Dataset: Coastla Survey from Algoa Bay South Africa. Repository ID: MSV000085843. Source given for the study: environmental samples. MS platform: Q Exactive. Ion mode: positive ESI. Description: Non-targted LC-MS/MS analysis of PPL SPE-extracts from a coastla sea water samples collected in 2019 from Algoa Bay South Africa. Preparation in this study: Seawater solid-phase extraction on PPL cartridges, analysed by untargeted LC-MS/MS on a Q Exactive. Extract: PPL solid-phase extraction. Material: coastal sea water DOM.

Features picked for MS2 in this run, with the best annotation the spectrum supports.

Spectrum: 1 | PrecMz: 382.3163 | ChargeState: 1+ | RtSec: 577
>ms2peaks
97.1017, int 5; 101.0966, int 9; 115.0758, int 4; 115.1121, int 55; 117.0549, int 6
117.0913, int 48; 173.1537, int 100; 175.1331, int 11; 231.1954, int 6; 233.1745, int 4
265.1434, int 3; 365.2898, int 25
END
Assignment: Likely formula C19H40O6 ([M+NH4]+, ion C19H44NO6+). Likely class: Organooxygen compounds.
Ranked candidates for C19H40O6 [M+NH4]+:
  5,8,11,14-tetramethyl-4,7,10,13,16-pentaoxaicosan-2-ol, CCCCOCC(C)OCC(C)OCC(C)OCC(C)OCC(C)O: 0.47
  CCCCOC(C)COC(C)COC(C)COC(C)COC(C)CO: 0.11
  CC(C)COC(C)COC(C)COC(C)COC(C)COC(C)CO: 0.09
  other: 0.33
Peak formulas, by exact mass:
  97.1017 = C7H13+
  101.0966 = C6H13O+
  115.1121 = C7H15O+
  117.0549 = C5H9O3+
  117.0913 = C6H13O2+
  173.1537 = C10H21O2+
  175.1331 = C9H19O3+
  365.2898 = C19H41O6+

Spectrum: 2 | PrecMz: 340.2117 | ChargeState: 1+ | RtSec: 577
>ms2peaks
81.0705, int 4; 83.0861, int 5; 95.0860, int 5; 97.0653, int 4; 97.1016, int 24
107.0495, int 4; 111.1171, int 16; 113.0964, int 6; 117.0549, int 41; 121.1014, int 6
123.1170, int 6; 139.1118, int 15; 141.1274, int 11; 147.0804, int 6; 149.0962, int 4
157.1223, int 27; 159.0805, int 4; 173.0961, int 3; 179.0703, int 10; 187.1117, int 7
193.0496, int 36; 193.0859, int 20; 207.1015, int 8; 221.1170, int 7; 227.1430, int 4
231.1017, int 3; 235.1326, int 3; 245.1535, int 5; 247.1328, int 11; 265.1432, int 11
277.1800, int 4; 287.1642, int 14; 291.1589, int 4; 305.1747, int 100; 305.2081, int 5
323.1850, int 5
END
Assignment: The ion is C18H30NO5+.
Peak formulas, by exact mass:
  83.0861 = C6H11+
  95.0860 = C7H11+
  97.1016 = C7H13+
  107.0495 = C7H7O+
  111.1171 = C8H15+
  113.0964 = C7H13O+
  117.0549 = C5H9O3+
  123.1170 = C9H15+
  139.1118 = C9H15O+
  141.1274 = C9H17O+
  147.0804 = C10H11O+
  157.1223 = C9H17O2+
  179.0703 = C10H11O3+
  187.1117 = C13H15O+
  193.0859 = C11H13O3+
  207.1015 = C12H15O3+
  221.1170 = C13H17O3+
  227.1430 = C16H19O+
  245.1535 = C16H21O2+
  247.1328 = C15H19O3+
  265.1432 = C15H21O4+
  287.1642 = C18H23O3+
  305.1747 = C18H25O4+
  323.1850 = C18H27O5+

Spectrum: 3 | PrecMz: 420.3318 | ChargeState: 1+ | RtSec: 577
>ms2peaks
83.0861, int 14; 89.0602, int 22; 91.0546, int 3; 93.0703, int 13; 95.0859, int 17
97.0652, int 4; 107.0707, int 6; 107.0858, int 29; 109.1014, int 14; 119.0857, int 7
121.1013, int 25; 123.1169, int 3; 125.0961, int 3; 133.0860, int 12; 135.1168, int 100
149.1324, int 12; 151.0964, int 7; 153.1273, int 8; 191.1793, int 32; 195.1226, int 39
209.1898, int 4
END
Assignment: Likely formula C22H42O6 ([M+NH4]+, ion C22H46NO6+).
Peak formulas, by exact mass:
  83.0861 = C6H11+
  93.0703 = C7H9+
  95.0859 = C7H11+
  97.0652 = C6H9O+
  107.0707 = C4H11O3+
  107.0858 = C8H11+
  109.1014 = C8H13+
  119.0857 = C9H11+
  135.1168 = C10H15+
  149.1324 = C11H17+
  151.0964 = C6H15O4+
  153.1273 = C10H17O+
  191.1793 = C14H23+
  195.1226 = C8H19O5+
  209.1898 = C14H25O+

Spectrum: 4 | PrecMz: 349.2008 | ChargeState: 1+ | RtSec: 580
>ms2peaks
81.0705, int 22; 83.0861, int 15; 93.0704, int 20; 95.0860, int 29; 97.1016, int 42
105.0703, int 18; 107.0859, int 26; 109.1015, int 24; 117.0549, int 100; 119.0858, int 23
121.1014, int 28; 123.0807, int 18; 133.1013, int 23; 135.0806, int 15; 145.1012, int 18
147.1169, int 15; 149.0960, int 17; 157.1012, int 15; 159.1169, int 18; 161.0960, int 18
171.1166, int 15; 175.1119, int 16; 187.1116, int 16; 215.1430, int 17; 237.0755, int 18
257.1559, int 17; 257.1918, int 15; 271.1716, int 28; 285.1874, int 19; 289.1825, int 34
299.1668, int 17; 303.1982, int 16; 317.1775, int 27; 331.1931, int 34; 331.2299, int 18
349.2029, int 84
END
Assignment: The ion is C20H29O5+.
Peak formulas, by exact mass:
  81.0705 = C6H9+
  83.0861 = C6H11+
  93.0704 = C7H9+
  95.0860 = C7H11+
  97.1016 = C7H13+
  105.0703 = C8H9+
  107.0859 = C8H11+
  109.1015 = C8H13+
  117.0549 = C5H9O3+
  119.0858 = C9H11+
  123.0807 = C8H11O+
  145.1012 = C11H13+
  147.1169 = C11H15+
  149.0960 = C10H13O+
  157.1012 = C12H13+
  159.1169 = C12H15+
  161.0960 = C11H13O+
  171.1166 = C13H15+
  175.1119 = C12H15O+
  187.1116 = C13H15O+
  215.1430 = C15H19O+
  237.0755 = C12H13O5+
  349.2029 = precursor

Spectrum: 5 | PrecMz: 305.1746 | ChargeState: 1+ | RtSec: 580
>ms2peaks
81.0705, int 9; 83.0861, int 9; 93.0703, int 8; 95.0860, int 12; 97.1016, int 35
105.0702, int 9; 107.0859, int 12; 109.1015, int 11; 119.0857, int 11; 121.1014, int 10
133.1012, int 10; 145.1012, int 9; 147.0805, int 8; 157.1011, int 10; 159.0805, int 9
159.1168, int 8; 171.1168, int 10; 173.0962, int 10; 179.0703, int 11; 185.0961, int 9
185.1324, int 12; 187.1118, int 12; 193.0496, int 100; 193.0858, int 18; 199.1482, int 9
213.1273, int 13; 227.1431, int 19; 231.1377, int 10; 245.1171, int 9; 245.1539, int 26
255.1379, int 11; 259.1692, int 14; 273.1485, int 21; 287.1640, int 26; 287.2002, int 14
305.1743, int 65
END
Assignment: The ion is C18H25O4+.
Peak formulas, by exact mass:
  81.0705 = C6H9+
  83.0861 = C6H11+
  93.0703 = C7H9+
  95.0860 = C7H11+
  97.1016 = C7H13+
  105.0702 = C8H9+
  107.0859 = C8H11+
  109.1015 = C8H13+
  119.0857 = C9H11+
  145.1012 = C11H13+
  147.0805 = C10H11O+
  157.1011 = C12H13+
  159.0805 = C11H11O+
  159.1168 = C12H15+
  171.1168 = C13H15+
  173.0962 = C12H13O+
  179.0703 = C10H11O3+
  185.0961 = C13H13O+
  185.1324 = C14H17+
  187.1118 = C13H15O+
  193.0496 = C10H9O4+
  193.0858 = C11H13O3+
  199.1482 = C15H19+
  213.1273 = C15H17O+
  227.1431 = C16H19O+
  231.1377 = C15H19O2+
  245.1171 = C15H17O3+
  245.1539 = C16H21O2+
  255.1379 = C17H19O2+
  259.1692 = C17H23O2+
  273.1485 = C17H21O3+
  287.1640 = C18H23O3+
  305.1743 = precursor

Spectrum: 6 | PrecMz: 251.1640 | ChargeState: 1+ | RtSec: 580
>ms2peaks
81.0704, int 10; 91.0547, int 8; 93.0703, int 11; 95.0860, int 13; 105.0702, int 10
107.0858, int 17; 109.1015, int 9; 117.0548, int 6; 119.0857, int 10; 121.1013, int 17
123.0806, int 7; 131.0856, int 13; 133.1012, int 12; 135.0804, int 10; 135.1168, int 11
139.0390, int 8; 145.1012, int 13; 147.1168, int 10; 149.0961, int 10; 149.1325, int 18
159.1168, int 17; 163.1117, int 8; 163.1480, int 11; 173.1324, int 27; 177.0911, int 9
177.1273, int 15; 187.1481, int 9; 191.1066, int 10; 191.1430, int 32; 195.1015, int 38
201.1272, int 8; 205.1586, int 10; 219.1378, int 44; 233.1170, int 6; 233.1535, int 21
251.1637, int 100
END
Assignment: Likely formula C15H22O3 ([M+H]+, ion C15H23O3+).
Peak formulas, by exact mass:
  81.0704 = C6H9+
  91.0547 = C7H7+
  93.0703 = C7H9+
  95.0860 = C7H11+
  105.0702 = C8H9+
  107.0858 = C8H11+
  109.1015 = C8H13+
  117.0548 = C5H9O3+
  119.0857 = C9H11+
  123.0806 = C8H11O+
  131.0856 = C10H11+
  135.1168 = C10H15+
  139.0390 = C7H7O3+
  145.1012 = C11H13+
  147.1168 = C11H15+
  149.0961 = C10H13O+
  149.1325 = C11H17+
  159.1168 = C12H15+
  163.1117 = C11H15O+
  163.1480 = C12H19+
  173.1324 = C13H17+
  177.0911 = C11H13O2+
  177.1273 = C12H17O+
  187.1481 = C14H19+
  191.1066 = C12H15O2+
  191.1430 = C13H19O+
  195.1015 = C11H15O3+
  201.1272 = C14H17O+
  205.1586 = C14H21O+
  219.1378 = C14H19O2+
  233.1535 = C15H21O2+
  251.1637 = precursor

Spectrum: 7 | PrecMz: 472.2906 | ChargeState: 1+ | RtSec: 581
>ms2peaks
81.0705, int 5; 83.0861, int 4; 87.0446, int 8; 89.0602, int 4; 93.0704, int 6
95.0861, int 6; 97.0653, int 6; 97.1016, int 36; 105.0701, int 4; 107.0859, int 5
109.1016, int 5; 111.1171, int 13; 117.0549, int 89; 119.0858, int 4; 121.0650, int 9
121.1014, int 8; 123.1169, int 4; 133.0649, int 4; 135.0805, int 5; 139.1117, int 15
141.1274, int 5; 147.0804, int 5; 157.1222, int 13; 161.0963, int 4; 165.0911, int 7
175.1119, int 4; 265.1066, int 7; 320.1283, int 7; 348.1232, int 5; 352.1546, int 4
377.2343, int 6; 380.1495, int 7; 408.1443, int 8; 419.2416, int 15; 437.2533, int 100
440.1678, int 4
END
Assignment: Likely formula C24H38O8 ([M+NH4]+, ion C24H42NO8+).
Peak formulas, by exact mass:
  81.0705 = C6H9+
  87.0446 = C4H7O2+
  89.0602 = C4H9O2+
  93.0704 = C7H9+
  95.0861 = C7H11+
  97.0653 = C6H9O+
  97.1016 = C7H13+
  107.0859 = C8H11+
  109.1016 = C8H13+
  111.1171 = C8H15+
  117.0549 = C5H9O3+
  119.0858 = C9H11+
  121.0650 = C8H9O+
  123.1169 = C9H15+
  139.1117 = C9H15O+
  141.1274 = C9H17O+
  147.0804 = C10H11O+
  157.1222 = C9H17O2+
  161.0963 = C11H13O+
  165.0911 = C10H13O2+
  175.1119 = C12H15O+
  437.2533 = C24H37O7+

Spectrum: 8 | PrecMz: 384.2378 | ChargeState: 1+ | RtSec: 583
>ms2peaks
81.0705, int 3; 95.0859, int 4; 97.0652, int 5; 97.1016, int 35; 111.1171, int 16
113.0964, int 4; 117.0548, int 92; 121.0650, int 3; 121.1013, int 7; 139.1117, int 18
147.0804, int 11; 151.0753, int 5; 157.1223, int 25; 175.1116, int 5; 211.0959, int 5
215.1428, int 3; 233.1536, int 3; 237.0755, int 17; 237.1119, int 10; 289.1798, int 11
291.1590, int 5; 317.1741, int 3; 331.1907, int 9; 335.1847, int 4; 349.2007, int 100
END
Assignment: Likely formula C20H30O6 ([M+NH4]+, ion C20H34NO6+).
Peak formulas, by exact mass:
  97.0652 = C6H9O+
  97.1016 = C7H13+
  111.1171 = C8H15+
  117.0548 = C5H9O3+
  139.1117 = C9H15O+
  147.0804 = C10H11O+
  151.0753 = C9H11O2+
  157.1223 = C9H17O2+
  175.1116 = C12H15O+
  211.0959 = C11H15O4+
  237.1119 = C13H17O4+
  289.1798 = C18H25O3+
  291.1590 = C17H23O4+
  331.1907 = C20H27O4+
  349.2007 = C20H29O5+

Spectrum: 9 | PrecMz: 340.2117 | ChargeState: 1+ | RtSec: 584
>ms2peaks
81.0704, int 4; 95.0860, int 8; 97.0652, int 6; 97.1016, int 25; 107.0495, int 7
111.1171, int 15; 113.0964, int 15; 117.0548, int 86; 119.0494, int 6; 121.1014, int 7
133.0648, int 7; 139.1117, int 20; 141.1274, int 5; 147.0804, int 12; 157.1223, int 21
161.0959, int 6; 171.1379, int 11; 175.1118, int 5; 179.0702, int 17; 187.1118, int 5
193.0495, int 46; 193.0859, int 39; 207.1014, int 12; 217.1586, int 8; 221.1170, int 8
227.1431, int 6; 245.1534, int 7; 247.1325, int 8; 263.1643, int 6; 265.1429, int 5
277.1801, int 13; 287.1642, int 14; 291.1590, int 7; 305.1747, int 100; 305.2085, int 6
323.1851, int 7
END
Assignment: The ion is C18H30NO5+.
Peak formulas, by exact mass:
  81.0704 = C6H9+
  95.0860 = C7H11+
  97.0652 = C6H9O+
  97.1016 = C7H13+
  107.0495 = C7H7O+
  111.1171 = C8H15+
  113.0964 = C7H13O+
  117.0548 = C5H9O3+
  119.0494 = C8H7O+
  133.0648 = C9H9O+
  139.1117 = C9H15O+
  141.1274 = C9H17O+
  147.0804 = C10H11O+
  157.1223 = C9H17O2+
  161.0959 = C11H13O+
  171.1379 = C10H19O2+
  175.1118 = C12H15O+
  179.0702 = C10H11O3+
  187.1118 = C13H15O+
  193.0859 = C11H13O3+
  207.1014 = C12H15O3+
  217.1586 = C15H21O+
  221.1170 = C13H17O3+
  227.1431 = C16H19O+
  245.1534 = C16H21O2+
  247.1325 = C15H19O3+
  263.1643 = C16H23O3+
  265.1429 = C15H21O4+
  277.1801 = C17H25O3+
  287.1642 = C18H23O3+
  291.1590 = C17H23O4+
  305.1747 = C18H25O4+
  323.1851 = C18H27O5+

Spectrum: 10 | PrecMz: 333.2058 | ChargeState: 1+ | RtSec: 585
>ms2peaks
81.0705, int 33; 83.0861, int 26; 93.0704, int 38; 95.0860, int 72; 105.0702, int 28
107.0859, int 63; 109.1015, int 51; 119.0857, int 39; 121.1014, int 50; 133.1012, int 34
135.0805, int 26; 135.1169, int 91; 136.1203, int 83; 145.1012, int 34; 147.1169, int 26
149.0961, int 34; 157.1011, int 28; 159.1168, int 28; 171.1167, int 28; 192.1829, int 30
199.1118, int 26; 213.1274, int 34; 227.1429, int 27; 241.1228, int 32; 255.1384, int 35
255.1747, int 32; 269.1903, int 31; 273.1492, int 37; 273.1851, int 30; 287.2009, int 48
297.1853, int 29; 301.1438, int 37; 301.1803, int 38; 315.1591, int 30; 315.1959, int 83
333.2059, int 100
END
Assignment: The ion is C20H29O4+.
Peak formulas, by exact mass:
  81.0705 = C6H9+
  83.0861 = C6H11+
  93.0704 = C7H9+
  95.0860 = C7H11+
  105.0702 = C8H9+
  107.0859 = C8H11+
  109.1015 = C8H13+
  119.0857 = C9H11+
  135.1169 = C10H15+
  145.1012 = C11H13+
  147.1169 = C11H15+
  149.0961 = C10H13O+
  157.1011 = C12H13+
  159.1168 = C12H15+
  171.1167 = C13H15+
  199.1118 = C14H15O+
  213.1274 = C15H17O+
  227.1429 = C16H19O+
  255.1384 = C17H19O2+
  255.1747 = C18H23O+
  269.1903 = C19H25O+
  273.1492 = C17H21O3+
  273.1851 = C18H25O2+
  287.2009 = C19H27O2+
  297.1853 = C20H25O2+
  301.1803 = C19H25O3+
  315.1959 = C20H27O3+
  333.2059 = precursor

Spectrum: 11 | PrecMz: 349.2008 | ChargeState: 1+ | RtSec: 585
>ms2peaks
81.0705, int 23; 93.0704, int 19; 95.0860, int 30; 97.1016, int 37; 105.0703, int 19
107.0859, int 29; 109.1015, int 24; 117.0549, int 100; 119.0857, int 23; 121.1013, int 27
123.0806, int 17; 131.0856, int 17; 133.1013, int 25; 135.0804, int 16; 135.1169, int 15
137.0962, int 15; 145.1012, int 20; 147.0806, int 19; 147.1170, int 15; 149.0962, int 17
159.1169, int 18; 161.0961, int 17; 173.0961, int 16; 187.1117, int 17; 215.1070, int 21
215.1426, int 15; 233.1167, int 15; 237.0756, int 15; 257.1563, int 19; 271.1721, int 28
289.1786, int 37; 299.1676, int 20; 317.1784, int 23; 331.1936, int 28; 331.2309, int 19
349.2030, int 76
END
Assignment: The ion is C20H29O5+.
Peak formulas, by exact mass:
  81.0705 = C6H9+
  93.0704 = C7H9+
  95.0860 = C7H11+
  97.1016 = C7H13+
  105.0703 = C8H9+
  107.0859 = C8H11+
  109.1015 = C8H13+
  117.0549 = C5H9O3+
  119.0857 = C9H11+
  123.0806 = C8H11O+
  131.0856 = C10H11+
  135.1169 = C10H15+
  137.0962 = C9H13O+
  145.1012 = C11H13+
  147.0806 = C10H11O+
  147.1170 = C11H15+
  149.0962 = C10H13O+
  159.1169 = C12H15+
  161.0961 = C11H13O+
  173.0961 = C12H13O+
  187.1117 = C13H15O+
  215.1070 = C14H15O2+
  215.1426 = C15H19O+
  233.1167 = C14H17O3+
  237.0756 = C12H13O5+
  349.2030 = precursor

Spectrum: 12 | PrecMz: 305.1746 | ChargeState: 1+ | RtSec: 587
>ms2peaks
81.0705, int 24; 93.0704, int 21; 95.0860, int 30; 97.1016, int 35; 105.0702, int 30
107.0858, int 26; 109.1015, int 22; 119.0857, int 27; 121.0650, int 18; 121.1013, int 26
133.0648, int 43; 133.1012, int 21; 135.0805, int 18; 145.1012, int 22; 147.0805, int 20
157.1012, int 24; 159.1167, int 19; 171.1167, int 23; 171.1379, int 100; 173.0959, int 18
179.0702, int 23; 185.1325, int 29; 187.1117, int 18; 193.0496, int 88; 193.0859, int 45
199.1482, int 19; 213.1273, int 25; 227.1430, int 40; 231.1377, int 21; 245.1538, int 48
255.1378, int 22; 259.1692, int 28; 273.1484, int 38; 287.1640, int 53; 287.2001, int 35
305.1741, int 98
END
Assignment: The ion is C18H25O4+.
Peak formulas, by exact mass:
  81.0705 = C6H9+
  93.0704 = C7H9+
  95.0860 = C7H11+
  97.1016 = C7H13+
  105.0702 = C8H9+
  107.0858 = C8H11+
  109.1015 = C8H13+
  119.0857 = C9H11+
  121.0650 = C8H9O+
  133.0648 = C9H9O+
  145.1012 = C11H13+
  147.0805 = C10H11O+
  157.1012 = C12H13+
  159.1167 = C12H15+
  171.1167 = C13H15+
  171.1379 = C10H19O2+
  173.0959 = C12H13O+
  179.0702 = C10H11O3+
  185.1325 = C14H17+
  187.1117 = C13H15O+
  193.0496 = C10H9O4+
  193.0859 = C11H13O3+
  199.1482 = C15H19+
  213.1273 = C15H17O+
  227.1430 = C16H19O+
  231.1377 = C15H19O2+
  245.1538 = C16H21O2+
  255.1378 = C17H19O2+
  259.1692 = C17H23O2+
  273.1484 = C17H21O3+
  287.1640 = C18H23O3+
  305.1741 = precursor

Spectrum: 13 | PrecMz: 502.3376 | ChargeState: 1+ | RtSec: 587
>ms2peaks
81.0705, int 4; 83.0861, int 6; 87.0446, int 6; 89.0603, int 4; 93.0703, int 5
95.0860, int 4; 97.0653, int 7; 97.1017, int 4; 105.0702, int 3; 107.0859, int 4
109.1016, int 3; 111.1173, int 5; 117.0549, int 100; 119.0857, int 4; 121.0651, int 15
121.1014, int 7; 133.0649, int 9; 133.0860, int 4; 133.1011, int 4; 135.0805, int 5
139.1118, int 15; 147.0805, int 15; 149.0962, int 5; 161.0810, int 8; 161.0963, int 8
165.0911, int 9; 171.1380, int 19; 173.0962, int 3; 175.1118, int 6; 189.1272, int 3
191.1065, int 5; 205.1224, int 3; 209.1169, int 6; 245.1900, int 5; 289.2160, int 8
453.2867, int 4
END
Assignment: Likely formula C26H44O8 ([M+NH4]+, ion C26H48NO8+).
Peak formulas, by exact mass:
  81.0705 = C6H9+
  83.0861 = C6H11+
  87.0446 = C4H7O2+
  89.0603 = C4H9O2+
  93.0703 = C7H9+
  95.0860 = C7H11+
  97.0653 = C6H9O+
  97.1017 = C7H13+
  111.1173 = C8H15+
  117.0549 = C5H9O3+
  119.0857 = C9H11+
  121.0651 = C8H9O+
  133.0649 = C9H9O+
  139.1118 = C9H15O+
  147.0805 = C10H11O+
  149.0962 = C10H13O+
  161.0810 = C7H13O4+
  161.0963 = C11H13O+
  165.0911 = C10H13O2+
  171.1380 = C10H19O2+
  175.1118 = C12H15O+
  191.1065 = C12H15O2+
  209.1169 = C12H17O3+
  245.1900 = C17H25O+

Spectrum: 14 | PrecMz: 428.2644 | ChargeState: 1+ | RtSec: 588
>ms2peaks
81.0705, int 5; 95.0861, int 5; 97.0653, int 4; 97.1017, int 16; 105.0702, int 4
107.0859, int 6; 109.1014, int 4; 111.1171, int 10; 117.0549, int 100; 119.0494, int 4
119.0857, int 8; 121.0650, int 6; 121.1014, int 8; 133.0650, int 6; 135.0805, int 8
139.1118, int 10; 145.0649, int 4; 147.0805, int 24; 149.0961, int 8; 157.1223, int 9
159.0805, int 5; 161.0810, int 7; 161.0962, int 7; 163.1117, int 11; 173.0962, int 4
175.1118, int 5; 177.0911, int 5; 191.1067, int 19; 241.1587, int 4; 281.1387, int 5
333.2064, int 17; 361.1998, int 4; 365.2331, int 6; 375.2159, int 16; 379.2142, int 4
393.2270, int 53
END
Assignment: Likely formula C22H34O7 ([M+NH4]+, ion C22H38NO7+).
Peak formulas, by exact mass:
  81.0705 = C6H9+
  95.0861 = C7H11+
  97.0653 = C6H9O+
  97.1017 = C7H13+
  105.0702 = C8H9+
  107.0859 = C8H11+
  109.1014 = C8H13+
  111.1171 = C8H15+
  117.0549 = C5H9O3+
  119.0494 = C8H7O+
  119.0857 = C9H11+
  121.0650 = C8H9O+
  133.0650 = C9H9O+
  139.1118 = C9H15O+
  145.0649 = C10H9O+
  147.0805 = C10H11O+
  149.0961 = C10H13O+
  157.1223 = C9H17O2+
  159.0805 = C11H11O+
  161.0810 = C7H13O4+
  161.0962 = C11H13O+
  163.1117 = C11H15O+
  173.0962 = C12H13O+
  175.1118 = C12H15O+
  177.0911 = C11H13O2+
  191.1067 = C12H15O2+
  281.1387 = C15H21O5+
  333.2064 = C20H29O4+
  365.2331 = C21H33O5+
  375.2159 = C22H31O5+
  393.2270 = C22H33O6+

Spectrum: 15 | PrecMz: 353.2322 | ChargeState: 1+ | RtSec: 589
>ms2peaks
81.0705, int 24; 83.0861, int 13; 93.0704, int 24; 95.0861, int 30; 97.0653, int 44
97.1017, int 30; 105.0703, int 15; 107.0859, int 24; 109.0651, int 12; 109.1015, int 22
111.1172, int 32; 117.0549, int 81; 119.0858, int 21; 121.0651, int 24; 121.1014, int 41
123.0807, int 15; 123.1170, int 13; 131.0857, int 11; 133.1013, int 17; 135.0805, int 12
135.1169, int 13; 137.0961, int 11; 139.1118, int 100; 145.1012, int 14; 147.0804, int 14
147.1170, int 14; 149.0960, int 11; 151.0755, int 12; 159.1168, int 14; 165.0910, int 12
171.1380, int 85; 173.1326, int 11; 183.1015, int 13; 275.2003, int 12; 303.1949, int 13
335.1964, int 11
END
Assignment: Likely formula C20H32O5 ([M+H]+, ion C20H33O5+).
Peak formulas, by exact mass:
  81.0705 = C6H9+
  83.0861 = C6H11+
  93.0704 = C7H9+
  95.0861 = C7H11+
  97.0653 = C6H9O+
  97.1017 = C7H13+
  105.0703 = C8H9+
  107.0859 = C8H11+
  109.0651 = C7H9O+
  109.1015 = C8H13+
  111.1172 = C8H15+
  117.0549 = C5H9O3+
  119.0858 = C9H11+
  121.0651 = C8H9O+
  123.0807 = C8H11O+
  123.1170 = C9H15+
  131.0857 = C10H11+
  135.1169 = C10H15+
  137.0961 = C9H13O+
  139.1118 = C9H15O+
  145.1012 = C11H13+
  147.0804 = C10H11O+
  147.1170 = C11H15+
  149.0960 = C10H13O+
  151.0755 = C9H11O2+
  159.1168 = C12H15+
  165.0910 = C10H13O2+
  171.1380 = C10H19O2+
  173.1326 = C13H17+
  183.1015 = C10H15O3+
  275.2003 = C18H27O2+
  303.1949 = C19H27O3+

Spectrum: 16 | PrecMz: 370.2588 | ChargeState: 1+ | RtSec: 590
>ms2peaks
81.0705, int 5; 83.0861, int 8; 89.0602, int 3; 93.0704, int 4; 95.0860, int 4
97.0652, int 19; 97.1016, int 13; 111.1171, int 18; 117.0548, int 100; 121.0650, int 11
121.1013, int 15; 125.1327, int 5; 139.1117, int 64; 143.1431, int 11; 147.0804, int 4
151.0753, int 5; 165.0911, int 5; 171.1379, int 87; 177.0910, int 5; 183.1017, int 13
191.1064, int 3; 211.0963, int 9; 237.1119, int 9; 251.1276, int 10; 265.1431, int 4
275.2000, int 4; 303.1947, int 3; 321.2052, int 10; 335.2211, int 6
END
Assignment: The ion is C20H36NO5+.
Peak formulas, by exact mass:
  81.0705 = C6H9+
  83.0861 = C6H11+
  93.0704 = C7H9+
  95.0860 = C7H11+
  97.0652 = C6H9O+
  97.1016 = C7H13+
  111.1171 = C8H15+
  117.0548 = C5H9O3+
  121.0650 = C8H9O+
  125.1327 = C9H17+
  139.1117 = C9H15O+
  143.1431 = C9H19O+
  147.0804 = C10H11O+
  151.0753 = C9H11O2+
  165.0911 = C10H13O2+
  171.1379 = C10H19O2+
  177.0910 = C11H13O2+
  183.1017 = C10H15O3+
  211.0963 = C11H15O4+
  335.2211 = C20H31O4+

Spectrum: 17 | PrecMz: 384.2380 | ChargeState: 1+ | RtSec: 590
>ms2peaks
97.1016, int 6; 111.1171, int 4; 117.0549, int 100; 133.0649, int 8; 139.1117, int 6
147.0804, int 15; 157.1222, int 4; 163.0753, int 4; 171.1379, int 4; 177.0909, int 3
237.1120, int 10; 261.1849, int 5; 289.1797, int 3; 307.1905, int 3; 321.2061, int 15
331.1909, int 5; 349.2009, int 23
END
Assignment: Likely formula C20H30O6 ([M+NH4]+, ion C20H34NO6+).
Peak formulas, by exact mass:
  97.1016 = C7H13+
  111.1171 = C8H15+
  117.0549 = C5H9O3+
  133.0649 = C9H9O+
  139.1117 = C9H15O+
  147.0804 = C10H11O+
  157.1222 = C9H17O2+
  237.1120 = C13H17O4+
  261.1849 = C17H25O2+
  321.2061 = C19H29O4+
  331.1909 = C20H27O4+
  349.2009 = C20H29O5+

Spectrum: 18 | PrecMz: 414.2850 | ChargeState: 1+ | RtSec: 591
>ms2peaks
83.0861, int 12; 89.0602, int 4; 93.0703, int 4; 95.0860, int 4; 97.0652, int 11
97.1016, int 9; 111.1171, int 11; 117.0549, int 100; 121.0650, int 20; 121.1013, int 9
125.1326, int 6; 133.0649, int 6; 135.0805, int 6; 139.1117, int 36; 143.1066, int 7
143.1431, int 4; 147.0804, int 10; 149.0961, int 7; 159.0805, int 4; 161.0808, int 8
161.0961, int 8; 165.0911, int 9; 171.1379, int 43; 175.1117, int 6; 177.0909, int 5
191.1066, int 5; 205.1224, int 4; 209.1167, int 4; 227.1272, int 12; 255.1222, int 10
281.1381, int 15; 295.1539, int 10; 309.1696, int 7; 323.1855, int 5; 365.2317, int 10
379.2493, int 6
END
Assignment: Likely formula C22H36O6 ([M+NH4]+, ion C22H40NO6+).
Peak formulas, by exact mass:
  83.0861 = C6H11+
  93.0703 = C7H9+
  95.0860 = C7H11+
  97.0652 = C6H9O+
  97.1016 = C7H13+
  111.1171 = C8H15+
  117.0549 = C5H9O3+
  121.0650 = C8H9O+
  125.1326 = C9H17+
  133.0649 = C9H9O+
  139.1117 = C9H15O+
  143.1066 = C8H15O2+
  143.1431 = C9H19O+
  147.0804 = C10H11O+
  149.0961 = C10H13O+
  159.0805 = C11H11O+
  161.0808 = C7H13O4+
  161.0961 = C11H13O+
  165.0911 = C10H13O2+
  171.1379 = C10H19O2+
  175.1117 = C12H15O+
  177.0909 = C11H13O2+
  191.1066 = C12H15O2+
  227.1272 = C12H19O4+
  255.1222 = C13H19O5+
  365.2317 = C21H33O5+
